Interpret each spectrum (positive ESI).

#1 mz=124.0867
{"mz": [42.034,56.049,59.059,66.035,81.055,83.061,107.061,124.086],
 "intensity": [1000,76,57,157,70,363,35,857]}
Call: Composition C6H10N3+; not identified further. Observed at 20.9 min.

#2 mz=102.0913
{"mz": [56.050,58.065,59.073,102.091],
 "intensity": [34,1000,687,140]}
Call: Composition C5H12NO+; not identified further. Class: Organonitrogen compounds. Observed at 21.1 min.

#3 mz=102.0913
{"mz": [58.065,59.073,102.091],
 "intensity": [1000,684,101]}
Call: Composition C5H12NO+; not identified further. Class: Organonitrogen compounds. Possibly formed in the source. Observed at 21.1 min.

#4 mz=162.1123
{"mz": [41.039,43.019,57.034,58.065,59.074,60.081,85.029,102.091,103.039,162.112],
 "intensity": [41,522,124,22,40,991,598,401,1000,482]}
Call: Composition C7H16NO3+; not identified further. Observed at 21.1 min.

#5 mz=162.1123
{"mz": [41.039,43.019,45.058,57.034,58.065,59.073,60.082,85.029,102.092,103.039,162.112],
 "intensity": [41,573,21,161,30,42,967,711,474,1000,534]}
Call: Composition C7H16NO3+; not identified further. Observed at 21.2 min.

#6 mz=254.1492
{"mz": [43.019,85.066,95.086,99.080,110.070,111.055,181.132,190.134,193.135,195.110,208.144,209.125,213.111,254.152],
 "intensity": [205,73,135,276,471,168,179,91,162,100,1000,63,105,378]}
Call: Ion formula probably C12H20N3O3+. Observed at 21.2 min.

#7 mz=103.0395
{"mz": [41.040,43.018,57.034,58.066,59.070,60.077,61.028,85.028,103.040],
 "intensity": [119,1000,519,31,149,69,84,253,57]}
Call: Composition C4H7O3+; not identified further. Observed at 21.3 min.

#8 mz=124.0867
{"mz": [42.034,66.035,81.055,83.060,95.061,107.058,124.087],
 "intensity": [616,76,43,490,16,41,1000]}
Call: Composition C6H10N3+; not identified further. Observed at 21.4 min.

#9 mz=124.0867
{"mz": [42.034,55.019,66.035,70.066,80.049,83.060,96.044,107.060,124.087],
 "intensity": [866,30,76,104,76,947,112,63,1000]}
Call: Composition C6H10N3+; not identified further. Observed at 21.5 min.

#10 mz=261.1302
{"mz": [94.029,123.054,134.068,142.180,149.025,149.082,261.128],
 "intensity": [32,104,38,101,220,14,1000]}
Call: Unassigned. Observed at 21.6 min.

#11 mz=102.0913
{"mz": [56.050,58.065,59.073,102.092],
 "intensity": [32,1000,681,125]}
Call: Composition C5H12NO+; not identified further. Class: Organonitrogen compounds. Observed at 21.6 min.

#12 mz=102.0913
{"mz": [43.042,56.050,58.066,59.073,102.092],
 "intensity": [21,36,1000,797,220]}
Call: Composition C5H12NO+; not identified further. Possibly formed in the source. Observed at 21.7 min.

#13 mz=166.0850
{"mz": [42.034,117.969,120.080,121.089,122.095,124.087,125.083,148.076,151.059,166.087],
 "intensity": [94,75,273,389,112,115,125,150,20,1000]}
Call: C9H12NO2+; most likely C9H11NO2 as [M+H]+. No structure assigned. Class: Pyridines and derivatives. Observed at 21.7 min.

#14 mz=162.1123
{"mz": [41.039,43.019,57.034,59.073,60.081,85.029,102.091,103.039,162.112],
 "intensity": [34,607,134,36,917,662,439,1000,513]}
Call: Composition C7H16NO3+; not identified further. Class: Organonitrogen compounds. Observed at 21.7 min.

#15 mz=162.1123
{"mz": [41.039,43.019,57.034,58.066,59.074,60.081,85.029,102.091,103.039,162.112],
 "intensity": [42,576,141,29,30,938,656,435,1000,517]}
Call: Composition C7H16NO3+; not identified further. Class: Organonitrogen compounds. Observed at 21.7 min.

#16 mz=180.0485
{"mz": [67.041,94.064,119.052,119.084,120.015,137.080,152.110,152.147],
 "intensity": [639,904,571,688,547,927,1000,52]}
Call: Unknown. Observed at 21.8 min.

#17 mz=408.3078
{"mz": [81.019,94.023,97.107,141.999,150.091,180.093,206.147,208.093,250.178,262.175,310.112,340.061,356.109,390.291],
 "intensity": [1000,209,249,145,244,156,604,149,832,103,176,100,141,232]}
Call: No annotation. Observed at 21.8 min.

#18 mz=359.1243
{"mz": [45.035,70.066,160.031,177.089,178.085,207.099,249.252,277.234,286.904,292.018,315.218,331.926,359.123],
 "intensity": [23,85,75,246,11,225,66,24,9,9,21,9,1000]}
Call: No annotation. Observed at 21.9 min.

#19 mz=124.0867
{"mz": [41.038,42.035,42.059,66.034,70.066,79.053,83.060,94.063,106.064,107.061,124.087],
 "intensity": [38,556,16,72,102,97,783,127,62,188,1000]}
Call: Composition C6H10N3+; not identified further. Observed at 22.0 min.

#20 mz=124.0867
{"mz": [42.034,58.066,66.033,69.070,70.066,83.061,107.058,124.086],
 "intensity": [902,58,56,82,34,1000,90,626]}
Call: Composition C6H10N3+; not identified further. Observed at 22.0 min.

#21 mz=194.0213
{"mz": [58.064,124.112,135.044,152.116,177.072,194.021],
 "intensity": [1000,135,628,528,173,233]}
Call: Unassigned. Observed at 22.0 min.

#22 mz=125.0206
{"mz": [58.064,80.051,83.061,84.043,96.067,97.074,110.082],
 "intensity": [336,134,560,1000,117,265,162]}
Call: Not annotated. Observed at 22.1 min.

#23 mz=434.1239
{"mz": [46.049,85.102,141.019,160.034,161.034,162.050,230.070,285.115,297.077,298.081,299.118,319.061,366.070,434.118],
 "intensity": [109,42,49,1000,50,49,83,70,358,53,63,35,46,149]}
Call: Unassigned. Observed at 22.1 min.

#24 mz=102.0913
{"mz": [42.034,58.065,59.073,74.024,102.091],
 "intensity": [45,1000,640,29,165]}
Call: Composition C5H12NO+; not identified further. Possibly formed in the source. Observed at 22.2 min.

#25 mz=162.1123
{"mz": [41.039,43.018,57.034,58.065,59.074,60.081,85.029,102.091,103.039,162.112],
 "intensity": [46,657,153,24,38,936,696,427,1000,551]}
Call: Composition C7H16NO3+; not identified further. Class: Organonitrogen compounds. Observed at 22.3 min.

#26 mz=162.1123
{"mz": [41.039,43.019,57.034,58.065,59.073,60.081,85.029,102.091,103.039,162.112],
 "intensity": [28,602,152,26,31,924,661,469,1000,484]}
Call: Composition C7H16NO3+; not identified further. Class: Organonitrogen compounds. Observed at 22.3 min.

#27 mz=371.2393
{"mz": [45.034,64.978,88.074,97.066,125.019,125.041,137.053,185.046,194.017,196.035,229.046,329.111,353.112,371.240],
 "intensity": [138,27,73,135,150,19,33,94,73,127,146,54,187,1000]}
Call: Not annotated. Observed at 22.4 min.

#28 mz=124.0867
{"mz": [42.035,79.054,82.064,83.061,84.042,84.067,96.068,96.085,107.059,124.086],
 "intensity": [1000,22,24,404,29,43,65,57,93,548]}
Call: Composition C6H10N3+; not identified further. Observed at 22.6 min.

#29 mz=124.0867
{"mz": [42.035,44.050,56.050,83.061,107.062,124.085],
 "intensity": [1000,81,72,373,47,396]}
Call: Composition C6H10N3+; not identified further. Observed at 22.6 min.

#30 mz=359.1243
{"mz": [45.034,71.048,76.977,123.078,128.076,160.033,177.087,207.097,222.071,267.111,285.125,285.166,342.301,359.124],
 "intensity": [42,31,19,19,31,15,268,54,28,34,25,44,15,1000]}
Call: Unassigned. Observed at 22.7 min.

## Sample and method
Organism: Homo sapiens
Acquired on: 6545 Q-TOF LC/MS
Dose: 12 uL injection
Project: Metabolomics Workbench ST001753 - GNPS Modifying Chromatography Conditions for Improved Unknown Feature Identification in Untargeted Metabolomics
